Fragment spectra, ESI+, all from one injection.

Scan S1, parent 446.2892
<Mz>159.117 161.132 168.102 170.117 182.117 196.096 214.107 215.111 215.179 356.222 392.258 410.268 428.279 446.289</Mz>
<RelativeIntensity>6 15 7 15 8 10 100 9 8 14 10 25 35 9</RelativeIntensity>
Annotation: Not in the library, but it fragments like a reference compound (CCC(C)c1c(O)c(C(=O)C2C3C(C)CC(C)CC3C=CC2C2(C)OC2C)c(O)n1C) offset by +15.9949 = +O. Ion C26H40NO5+, neutral C26H39NO5. The formula is firmer than the structure. Eluted at 6.1 min.
Peak assignments: 159.117 C12H15+; 161.132 C12H17+; 168.102 C9H14NO2+; 170.117 C9H16NO2+; 182.117 C10H16NO2+; 196.096 C10H14NO3+; 214.107 C10H16NO4+; 215.179 C16H23+; 356.222 C22H30NO3+ (loss of C4H10O2); 410.268 C26H36NO3+ (loss of 2 H2O); 428.279 C26H38NO4+ (loss of H2O); 446.289 precursor

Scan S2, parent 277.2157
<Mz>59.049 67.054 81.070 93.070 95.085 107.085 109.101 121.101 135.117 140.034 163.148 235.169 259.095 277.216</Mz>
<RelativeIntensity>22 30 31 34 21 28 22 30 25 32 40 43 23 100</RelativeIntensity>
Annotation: The ion is C18H29O2+. Estimated probability 1.00. Eluted at 6.1 min.
Peak assignments: 59.049 C3H7O+; 67.054 C5H7+; 81.070 C6H9+; 93.070 C7H9+; 95.085 C7H11+; 107.085 C8H11+; 109.101 C8H13+; 121.101 C9H13+; 135.117 C10H15+; 163.148 C12H19+; 235.169 C15H23O2+ (loss of C3H6); 277.216 precursor

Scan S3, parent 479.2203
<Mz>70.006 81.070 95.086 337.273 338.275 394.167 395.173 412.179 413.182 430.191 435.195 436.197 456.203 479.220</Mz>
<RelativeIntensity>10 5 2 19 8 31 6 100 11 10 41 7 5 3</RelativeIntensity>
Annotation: Unknown. Eluted at 6.2 min.

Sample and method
MS platform: Q Exactive
Method: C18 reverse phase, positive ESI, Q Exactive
Run type: pooled QC
Title: Chemical and Genetic Fungal Diversity
Tags: LCMS, ALTERNARIA
